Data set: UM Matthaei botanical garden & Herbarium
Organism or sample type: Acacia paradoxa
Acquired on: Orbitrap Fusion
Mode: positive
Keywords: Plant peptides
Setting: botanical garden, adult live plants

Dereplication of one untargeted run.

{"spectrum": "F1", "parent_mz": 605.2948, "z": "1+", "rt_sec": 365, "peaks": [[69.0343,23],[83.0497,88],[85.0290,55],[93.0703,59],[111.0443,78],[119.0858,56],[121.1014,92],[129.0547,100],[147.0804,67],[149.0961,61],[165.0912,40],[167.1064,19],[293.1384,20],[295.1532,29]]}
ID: Ion formula C32H45O11+; adduct and structure open.
Peak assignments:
69.0343 C4H5O+
83.0497 C5H7O+
85.0290 C4H5O2+
93.0703 C7H9+
111.0443 C6H7O2+
119.0858 C9H11+
129.0547 C6H9O3+
147.0804 C10H11O+
149.0961 C10H13O+
165.0912 C10H13O2+
167.1064 C10H15O2+
293.1384 C16H21O5+

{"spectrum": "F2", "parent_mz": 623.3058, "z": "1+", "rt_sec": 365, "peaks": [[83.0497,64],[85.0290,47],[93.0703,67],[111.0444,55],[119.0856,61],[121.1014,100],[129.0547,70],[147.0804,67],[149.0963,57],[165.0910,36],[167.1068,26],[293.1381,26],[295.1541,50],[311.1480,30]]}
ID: Ion formula C32H47O12+; adduct and structure open.
Peak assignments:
83.0497 C5H7O+
85.0290 C4H5O2+
93.0703 C7H9+
111.0444 C6H7O2+
119.0856 C9H11+
129.0547 C6H9O3+
147.0804 C10H11O+
149.0963 C10H13O+
165.0910 C10H13O2+
167.1068 C10H15O2+
293.1381 C16H21O5+
295.1541 C16H23O5+

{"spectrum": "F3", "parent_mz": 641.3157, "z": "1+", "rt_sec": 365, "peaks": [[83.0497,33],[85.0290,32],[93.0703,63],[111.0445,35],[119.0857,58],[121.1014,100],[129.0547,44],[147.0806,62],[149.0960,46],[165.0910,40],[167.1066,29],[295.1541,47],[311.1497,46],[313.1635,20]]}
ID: Ion formula C32H49O13+; adduct and structure open.
Peak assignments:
83.0497 C5H7O+
85.0290 C4H5O2+
93.0703 C7H9+
111.0445 C6H7O2+
119.0857 C9H11+
129.0547 C6H9O3+
147.0806 C10H11O+
149.0960 C10H13O+
165.0910 C10H13O2+
167.1066 C10H15O2+
295.1541 C16H23O5+
311.1497 C16H23O6+

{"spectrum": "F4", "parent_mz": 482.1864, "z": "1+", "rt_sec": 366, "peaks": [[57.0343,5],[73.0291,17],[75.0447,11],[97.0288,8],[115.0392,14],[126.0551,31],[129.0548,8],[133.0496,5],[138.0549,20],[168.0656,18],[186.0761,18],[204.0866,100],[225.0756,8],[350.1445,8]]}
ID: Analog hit: Glycan Le-A Trisaccharide | CC(=O)NC1C(O)OC(CO)C(OC2OC(C)C(O)C(O)C2O)C1OC1OC(CO)C(O)C(O)C1O | [M+H-H2O]+ | delta -30.0106 | -CH2O. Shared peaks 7, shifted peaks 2. Ion formula C19H32NO13+. The formula is firmer than the structure.
Peak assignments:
97.0288 C5H5O2+
115.0392 C5H7O3+
126.0551 C6H8NO2+
138.0549 C7H8NO2+
168.0656 C8H10NO3+
186.0761 C8H12NO4+
204.0866 C8H14NO5+

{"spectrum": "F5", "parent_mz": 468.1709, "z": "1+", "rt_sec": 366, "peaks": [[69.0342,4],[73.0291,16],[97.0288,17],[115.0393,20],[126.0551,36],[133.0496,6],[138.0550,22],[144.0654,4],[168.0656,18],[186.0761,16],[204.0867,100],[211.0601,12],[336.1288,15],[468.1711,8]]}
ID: Ion formula C18H30NO13+; adduct and structure open. Class: Organooxygen compounds. Possibly formed in the source.
Peak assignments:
73.0291 C3H5O2+
97.0288 C5H5O2+
115.0393 C5H7O3+
126.0551 C6H8NO2+
133.0496 C5H9O4+
138.0550 C7H8NO2+
168.0656 C8H10NO3+
186.0761 C8H12NO4+
204.0867 C8H14NO5+
211.0601 C10H11O5+
336.1288 C13H22NO9+
468.1711 precursor

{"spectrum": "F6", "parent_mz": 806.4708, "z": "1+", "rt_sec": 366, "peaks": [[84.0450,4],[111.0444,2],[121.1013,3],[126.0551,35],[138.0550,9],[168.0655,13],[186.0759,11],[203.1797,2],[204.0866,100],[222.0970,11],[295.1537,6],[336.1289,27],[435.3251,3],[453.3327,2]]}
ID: Ion formula C43H68NO13+; adduct and structure open.
Peak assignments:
126.0551 C6H8NO2+
138.0550 C7H8NO2+
168.0655 C8H10NO3+
186.0759 C8H12NO4+
204.0866 C8H14NO5+
222.0970 C8H16NO6+
295.1537 C16H23O5+
336.1289 C13H22NO9+

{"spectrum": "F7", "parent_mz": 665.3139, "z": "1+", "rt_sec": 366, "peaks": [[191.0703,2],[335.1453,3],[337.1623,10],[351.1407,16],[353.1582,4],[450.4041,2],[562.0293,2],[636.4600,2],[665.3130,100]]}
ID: C32H50NaO13+; most likely C32H50O13 as [M+Na]+. No structure assigned.
Peak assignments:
191.0703 C11H11O3+
335.1453 C25H19O+
337.1623 C16H26NaO6+
353.1582 C16H26NaO7+
665.3130 precursor

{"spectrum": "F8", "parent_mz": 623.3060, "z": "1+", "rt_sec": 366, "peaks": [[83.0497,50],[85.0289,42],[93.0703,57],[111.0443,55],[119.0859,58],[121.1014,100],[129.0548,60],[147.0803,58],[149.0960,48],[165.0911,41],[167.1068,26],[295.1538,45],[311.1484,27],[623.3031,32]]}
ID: Ion formula C32H47O12+; adduct and structure open.
Peak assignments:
83.0497 C5H7O+
85.0289 C4H5O2+
93.0703 C7H9+
111.0443 C6H7O2+
119.0859 C9H11+
129.0548 C6H9O3+
147.0803 C10H11O+
149.0960 C10H13O+
165.0911 C10H13O2+
167.1068 C10H15O2+
295.1538 C16H23O5+
311.1484 C16H23O6+
623.3031 precursor

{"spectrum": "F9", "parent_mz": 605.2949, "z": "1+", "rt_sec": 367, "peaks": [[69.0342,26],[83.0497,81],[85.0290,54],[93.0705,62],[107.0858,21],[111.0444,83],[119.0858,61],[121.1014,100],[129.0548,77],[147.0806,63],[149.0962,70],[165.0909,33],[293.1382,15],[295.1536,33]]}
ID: Ion formula C32H45O11+; adduct and structure open.
Peak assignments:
69.0342 C4H5O+
83.0497 C5H7O+
85.0290 C4H5O2+
93.0705 C7H9+
107.0858 C8H11+
111.0444 C6H7O2+
119.0858 C9H11+
129.0548 C6H9O3+
147.0806 C10H11O+
149.0962 C10H13O+
165.0909 C10H13O2+
293.1382 C16H21O5+
295.1536 C16H23O5+

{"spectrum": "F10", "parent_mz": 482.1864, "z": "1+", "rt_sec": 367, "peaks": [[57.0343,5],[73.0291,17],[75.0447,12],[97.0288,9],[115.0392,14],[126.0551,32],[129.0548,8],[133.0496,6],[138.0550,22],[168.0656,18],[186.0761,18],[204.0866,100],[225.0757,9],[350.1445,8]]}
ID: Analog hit: Glycan Le-A Trisaccharide | CC(=O)NC1C(O)OC(CO)C(OC2OC(C)C(O)C(O)C2O)C1OC1OC(CO)C(O)C(O)C1O | [M+H-H2O]+ | delta -30.0106 | -CH2O. 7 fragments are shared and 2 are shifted. That gives C19H32NO13+. Treat the relationship as a lead only.
Peak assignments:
97.0288 C5H5O2+
115.0392 C5H7O3+
126.0551 C6H8NO2+
138.0550 C7H8NO2+
168.0656 C8H10NO3+
186.0761 C8H12NO4+
204.0866 C8H14NO5+

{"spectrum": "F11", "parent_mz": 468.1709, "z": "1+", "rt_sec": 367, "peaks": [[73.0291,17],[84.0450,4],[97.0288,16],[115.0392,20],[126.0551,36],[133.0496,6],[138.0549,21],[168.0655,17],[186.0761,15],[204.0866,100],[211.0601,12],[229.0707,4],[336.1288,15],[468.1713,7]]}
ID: Ion formula C18H30NO13+; adduct and structure open. Possibly formed in the source.
Peak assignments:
73.0291 C3H5O2+
97.0288 C5H5O2+
115.0392 C5H7O3+
126.0551 C6H8NO2+
133.0496 C5H9O4+
138.0549 C7H8NO2+
168.0655 C8H10NO3+
186.0761 C8H12NO4+
204.0866 C8H14NO5+
211.0601 C10H11O5+
336.1288 C13H22NO9+
468.1713 precursor

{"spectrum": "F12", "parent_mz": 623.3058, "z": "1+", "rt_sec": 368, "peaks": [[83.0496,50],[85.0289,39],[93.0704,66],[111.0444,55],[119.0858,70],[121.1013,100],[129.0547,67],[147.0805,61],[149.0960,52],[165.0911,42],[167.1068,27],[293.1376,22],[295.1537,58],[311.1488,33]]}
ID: Ion formula C32H47O12+; adduct and structure open.
Peak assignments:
83.0496 C5H7O+
85.0289 C4H5O2+
93.0704 C7H9+
111.0444 C6H7O2+
119.0858 C9H11+
129.0547 C6H9O3+
147.0805 C10H11O+
149.0960 C10H13O+
165.0911 C10H13O2+
167.1068 C10H15O2+
295.1537 C16H23O5+
311.1488 C16H23O6+

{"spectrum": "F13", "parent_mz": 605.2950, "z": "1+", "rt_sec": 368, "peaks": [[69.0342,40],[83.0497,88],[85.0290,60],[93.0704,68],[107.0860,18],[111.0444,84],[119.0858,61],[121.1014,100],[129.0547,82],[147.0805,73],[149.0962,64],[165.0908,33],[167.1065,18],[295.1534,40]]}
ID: Ion formula C32H45O11+; adduct and structure open.
Peak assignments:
69.0342 C4H5O+
83.0497 C5H7O+
85.0290 C4H5O2+
93.0704 C7H9+
107.0860 C8H11+
111.0444 C6H7O2+
119.0858 C9H11+
129.0547 C6H9O3+
147.0805 C10H11O+
149.0962 C10H13O+
165.0908 C10H13O2+
167.1065 C10H15O2+
295.1534 C16H23O5+

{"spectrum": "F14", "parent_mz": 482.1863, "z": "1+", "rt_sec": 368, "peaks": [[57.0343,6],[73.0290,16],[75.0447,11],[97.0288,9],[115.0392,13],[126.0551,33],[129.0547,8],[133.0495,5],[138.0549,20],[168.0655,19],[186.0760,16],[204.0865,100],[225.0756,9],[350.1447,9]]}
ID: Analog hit: Glycan Le-A Trisaccharide | CC(=O)NC1C(O)OC(CO)C(OC2OC(C)C(O)C(O)C2O)C1OC1OC(CO)C(O)C(O)C1O | [M+H-H2O]+ | delta -30.0106 | -CH2O. 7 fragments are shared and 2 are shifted. That gives C19H32NO13+. Treat the relationship as a lead only.
Peak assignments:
97.0288 C5H5O2+
115.0392 C5H7O3+
126.0551 C6H8NO2+
138.0549 C7H8NO2+
168.0655 C8H10NO3+
186.0760 C8H12NO4+
204.0865 C8H14NO5+

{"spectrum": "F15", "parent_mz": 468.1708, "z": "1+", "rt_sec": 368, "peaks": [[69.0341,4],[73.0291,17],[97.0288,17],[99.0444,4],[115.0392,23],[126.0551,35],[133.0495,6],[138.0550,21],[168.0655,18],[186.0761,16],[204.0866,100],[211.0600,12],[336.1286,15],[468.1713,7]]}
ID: Ion formula C18H30NO13+; adduct and structure open. Class: Organooxygen compounds. Possibly formed in the source.
Peak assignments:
73.0291 C3H5O2+
97.0288 C5H5O2+
115.0392 C5H7O3+
126.0551 C6H8NO2+
133.0495 C5H9O4+
138.0550 C7H8NO2+
168.0655 C8H10NO3+
186.0761 C8H12NO4+
204.0866 C8H14NO5+
211.0600 C10H11O5+
336.1286 C13H22NO9+
468.1713 precursor

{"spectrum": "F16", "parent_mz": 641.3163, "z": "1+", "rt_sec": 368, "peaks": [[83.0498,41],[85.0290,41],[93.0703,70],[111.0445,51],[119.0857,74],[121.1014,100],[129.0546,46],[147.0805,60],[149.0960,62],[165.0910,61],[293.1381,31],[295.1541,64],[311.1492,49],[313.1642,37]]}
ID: Ion formula C32H49O13+; adduct and structure open.
Peak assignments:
83.0498 C5H7O+
85.0290 C4H5O2+
93.0703 C7H9+
111.0445 C6H7O2+
119.0857 C9H11+
129.0546 C6H9O3+
147.0805 C10H11O+
149.0960 C10H13O+
165.0910 C10H13O2+
293.1381 C16H21O5+
295.1541 C16H23O5+
311.1492 C16H23O6+
313.1642 C16H25O6+

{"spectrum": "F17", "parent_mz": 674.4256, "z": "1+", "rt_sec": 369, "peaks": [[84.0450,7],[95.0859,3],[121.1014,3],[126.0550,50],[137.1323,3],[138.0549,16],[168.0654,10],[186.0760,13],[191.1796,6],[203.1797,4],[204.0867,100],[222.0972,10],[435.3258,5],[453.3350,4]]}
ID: C38H60NO9+; most likely C38H59NO9 as [M+H]+. No structure assigned.
Chance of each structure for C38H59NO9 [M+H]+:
CC(=O)NC1C(OC2CCC3(C)C(CCC4(C)C3CC=C3C5CC(C)(C)C6CC5(C(=O)O6)C(O)CC34C)C2(C)C)OC(CO)C(O)C1O 48%
something else 52%
Peak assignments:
84.0450 C4H6NO+
126.0550 C6H8NO2+
138.0549 C7H8NO2+
168.0654 C8H10NO3+
186.0760 C8H12NO4+
191.1796 C14H23+
204.0867 C8H14NO5+
222.0972 C8H16NO6+
435.3258 C30H43O2+

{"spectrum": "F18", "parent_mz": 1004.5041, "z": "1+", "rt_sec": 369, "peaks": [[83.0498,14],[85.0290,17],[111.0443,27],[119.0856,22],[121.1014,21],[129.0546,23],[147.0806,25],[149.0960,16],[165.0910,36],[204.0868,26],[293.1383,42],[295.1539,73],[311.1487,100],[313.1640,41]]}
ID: Ion formula C48H78NO21+; adduct and structure open.
Peak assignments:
83.0498 C5H7O+
85.0290 C4H5O2+
111.0443 C6H7O2+
119.0856 C9H11+
129.0546 C6H9O3+
147.0806 C10H11O+
149.0960 C10H13O+
165.0910 C10H13O2+
204.0868 C8H14NO5+
293.1383 C16H21O5+
295.1539 C16H23O5+
311.1487 C16H23O6+
313.1640 C16H25O6+

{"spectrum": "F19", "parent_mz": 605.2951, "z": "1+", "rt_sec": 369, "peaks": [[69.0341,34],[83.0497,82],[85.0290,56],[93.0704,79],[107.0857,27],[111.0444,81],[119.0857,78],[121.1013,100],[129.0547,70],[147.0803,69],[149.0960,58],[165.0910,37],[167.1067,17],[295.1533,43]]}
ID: Ion formula C32H45O11+; adduct and structure open.
Peak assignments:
69.0341 C4H5O+
83.0497 C5H7O+
85.0290 C4H5O2+
93.0704 C7H9+
107.0857 C8H11+
111.0444 C6H7O2+
119.0857 C9H11+
129.0547 C6H9O3+
147.0803 C10H11O+
149.0960 C10H13O+
165.0910 C10H13O2+
167.1067 C10H15O2+
295.1533 C16H23O5+

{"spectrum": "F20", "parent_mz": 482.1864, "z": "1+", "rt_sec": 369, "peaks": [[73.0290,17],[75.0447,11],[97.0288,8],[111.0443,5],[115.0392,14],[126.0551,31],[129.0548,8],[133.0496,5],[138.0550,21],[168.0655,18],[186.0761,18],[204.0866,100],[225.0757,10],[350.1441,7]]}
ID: Level 3: related to the [M+H-H2O]+ ion of Glycan Le-A Trisaccharide, CC(=O)NC1C(O)OC(CO)C(OC2OC(C)C(O)C(O)C2O)C1OC1OC(CO)C(O)C(O)C1O, with -CH2O (-30.0106 Da). 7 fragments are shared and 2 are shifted. That gives C19H32NO13+. The link is tentative.
Peak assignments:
97.0288 C5H5O2+
111.0443 C6H7O2+
115.0392 C5H7O3+
126.0551 C6H8NO2+
138.0550 C7H8NO2+
168.0655 C8H10NO3+
186.0761 C8H12NO4+
204.0866 C8H14NO5+

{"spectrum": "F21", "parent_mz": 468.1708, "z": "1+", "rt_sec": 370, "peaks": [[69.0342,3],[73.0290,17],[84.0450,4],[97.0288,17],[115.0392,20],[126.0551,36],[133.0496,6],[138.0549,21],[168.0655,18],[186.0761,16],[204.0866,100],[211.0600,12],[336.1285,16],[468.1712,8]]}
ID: Ion formula C18H30NO13+; adduct and structure open. Possibly formed in the source.
Peak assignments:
73.0290 C3H5O2+
97.0288 C5H5O2+
115.0392 C5H7O3+
126.0551 C6H8NO2+
133.0496 C5H9O4+
138.0549 C7H8NO2+
168.0655 C8H10NO3+
186.0761 C8H12NO4+
204.0866 C8H14NO5+
211.0600 C10H11O5+
336.1285 C13H22NO9+
468.1712 precursor

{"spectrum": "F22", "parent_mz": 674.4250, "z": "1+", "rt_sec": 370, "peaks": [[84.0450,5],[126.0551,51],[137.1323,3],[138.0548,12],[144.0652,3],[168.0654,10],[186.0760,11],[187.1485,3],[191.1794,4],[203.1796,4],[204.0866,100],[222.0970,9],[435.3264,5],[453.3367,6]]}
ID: C38H60NO9+; most likely C38H59NO9 as [M+H]+. No structure assigned.
Chance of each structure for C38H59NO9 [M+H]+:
CC(=O)NC1C(OC2CCC3(C)C(CCC4(C)C3CC=C3C5CC(C)(C)C6CC5(C(=O)O6)C(O)CC34C)C2(C)C)OC(CO)C(O)C1O 48%
something else 52%
Peak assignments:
84.0450 C4H6NO+
126.0551 C6H8NO2+
138.0548 C7H8NO2+
168.0654 C8H10NO3+
186.0760 C8H12NO4+
204.0866 C8H14NO5+
222.0970 C8H16NO6+
435.3264 C30H43O2+
453.3367 C30H45O3+

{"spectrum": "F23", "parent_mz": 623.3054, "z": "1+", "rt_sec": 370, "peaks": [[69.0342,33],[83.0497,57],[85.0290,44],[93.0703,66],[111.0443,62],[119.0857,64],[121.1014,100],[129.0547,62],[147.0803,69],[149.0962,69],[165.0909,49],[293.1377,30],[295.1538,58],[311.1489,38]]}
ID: Ion formula C32H47O12+; adduct and structure open.
Peak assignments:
69.0342 C4H5O+
83.0497 C5H7O+
85.0290 C4H5O2+
93.0703 C7H9+
111.0443 C6H7O2+
119.0857 C9H11+
129.0547 C6H9O3+
147.0803 C10H11O+
149.0962 C10H13O+
165.0909 C10H13O2+
293.1377 C16H21O5+
295.1538 C16H23O5+
311.1489 C16H23O6+

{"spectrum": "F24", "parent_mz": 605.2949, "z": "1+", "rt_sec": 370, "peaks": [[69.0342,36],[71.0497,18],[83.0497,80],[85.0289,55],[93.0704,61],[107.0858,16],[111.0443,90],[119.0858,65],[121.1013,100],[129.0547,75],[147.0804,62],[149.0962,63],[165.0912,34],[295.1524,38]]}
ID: Ion formula C32H45O11+; adduct and structure open.
Peak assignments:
69.0342 C4H5O+
71.0497 C4H7O+
83.0497 C5H7O+
85.0289 C4H5O2+
93.0704 C7H9+
107.0858 C8H11+
111.0443 C6H7O2+
119.0858 C9H11+
129.0547 C6H9O3+
147.0804 C10H11O+
149.0962 C10H13O+
165.0912 C10H13O2+

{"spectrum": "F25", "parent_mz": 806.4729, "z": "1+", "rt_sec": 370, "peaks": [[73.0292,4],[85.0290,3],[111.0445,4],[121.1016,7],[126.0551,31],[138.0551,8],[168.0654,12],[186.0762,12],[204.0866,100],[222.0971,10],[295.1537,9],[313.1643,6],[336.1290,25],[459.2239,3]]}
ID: C43H68NO13+; most likely C43H67NO13 as [M+H]+. No structure assigned.
Peak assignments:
126.0551 C6H8NO2+
138.0551 C7H8NO2+
168.0654 C8H10NO3+
186.0762 C8H12NO4+
204.0866 C8H14NO5+
222.0971 C8H16NO6+
295.1537 C16H23O5+
313.1643 C16H25O6+
336.1290 C13H22NO9+

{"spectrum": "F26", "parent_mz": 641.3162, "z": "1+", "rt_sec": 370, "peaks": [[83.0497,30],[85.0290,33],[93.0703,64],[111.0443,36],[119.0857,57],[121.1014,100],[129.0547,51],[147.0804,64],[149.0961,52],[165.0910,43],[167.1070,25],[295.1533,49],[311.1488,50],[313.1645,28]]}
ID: Ion formula C32H49O13+; adduct and structure open.
Peak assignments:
83.0497 C5H7O+
85.0290 C4H5O2+
93.0703 C7H9+
111.0443 C6H7O2+
119.0857 C9H11+
129.0547 C6H9O3+
147.0804 C10H11O+
149.0961 C10H13O+
165.0910 C10H13O2+
167.1070 C10H15O2+
295.1533 C16H23O5+
311.1488 C16H23O6+
313.1645 C16H25O6+

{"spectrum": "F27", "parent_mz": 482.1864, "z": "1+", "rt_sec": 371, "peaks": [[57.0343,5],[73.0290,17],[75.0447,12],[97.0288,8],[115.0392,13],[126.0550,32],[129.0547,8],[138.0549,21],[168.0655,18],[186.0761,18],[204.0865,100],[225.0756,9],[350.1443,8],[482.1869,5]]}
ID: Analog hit: Glycan Le-A Trisaccharide | CC(=O)NC1C(O)OC(CO)C(OC2OC(C)C(O)C(O)C2O)C1OC1OC(CO)C(O)C(O)C1O | [M+H-H2O]+ | delta -30.0106 | -CH2O. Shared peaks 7, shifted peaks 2. That gives C19H32NO13+. The scaffold is a hypothesis.
Peak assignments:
97.0288 C5H5O2+
115.0392 C5H7O3+
126.0550 C6H8NO2+
138.0549 C7H8NO2+
168.0655 C8H10NO3+
186.0761 C8H12NO4+
204.0865 C8H14NO5+
482.1869 precursor

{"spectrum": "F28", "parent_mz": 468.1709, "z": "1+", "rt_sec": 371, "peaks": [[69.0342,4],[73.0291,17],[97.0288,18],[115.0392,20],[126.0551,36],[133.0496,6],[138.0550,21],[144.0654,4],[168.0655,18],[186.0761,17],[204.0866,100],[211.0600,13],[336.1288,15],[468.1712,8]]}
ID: Ion formula C18H30NO13+; adduct and structure open. Class: Organooxygen compounds.
Peak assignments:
73.0291 C3H5O2+
97.0288 C5H5O2+
115.0392 C5H7O3+
126.0551 C6H8NO2+
133.0496 C5H9O4+
138.0550 C7H8NO2+
168.0655 C8H10NO3+
186.0761 C8H12NO4+
204.0866 C8H14NO5+
211.0600 C10H11O5+
336.1288 C13H22NO9+
468.1712 precursor

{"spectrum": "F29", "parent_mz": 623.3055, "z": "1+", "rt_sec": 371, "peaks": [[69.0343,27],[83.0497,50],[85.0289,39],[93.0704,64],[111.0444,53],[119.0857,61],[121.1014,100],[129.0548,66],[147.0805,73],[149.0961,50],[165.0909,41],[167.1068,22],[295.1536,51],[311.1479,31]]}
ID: Ion formula C32H47O12+; adduct and structure open.
Peak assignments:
69.0343 C4H5O+
83.0497 C5H7O+
85.0289 C4H5O2+
93.0704 C7H9+
111.0444 C6H7O2+
119.0857 C9H11+
129.0548 C6H9O3+
147.0805 C10H11O+
149.0961 C10H13O+
165.0909 C10H13O2+
167.1068 C10H15O2+
295.1536 C16H23O5+

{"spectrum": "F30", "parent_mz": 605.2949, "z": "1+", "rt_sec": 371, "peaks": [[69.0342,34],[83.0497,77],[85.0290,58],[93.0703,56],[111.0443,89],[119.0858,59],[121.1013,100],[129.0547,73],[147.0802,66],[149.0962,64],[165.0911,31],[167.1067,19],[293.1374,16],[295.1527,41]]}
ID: Ion formula C32H45O11+; adduct and structure open.
Peak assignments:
69.0342 C4H5O+
83.0497 C5H7O+
85.0290 C4H5O2+
93.0703 C7H9+
111.0443 C6H7O2+
119.0858 C9H11+
129.0547 C6H9O3+
147.0802 C10H11O+
149.0962 C10H13O+
165.0911 C10H13O2+
167.1067 C10H15O2+
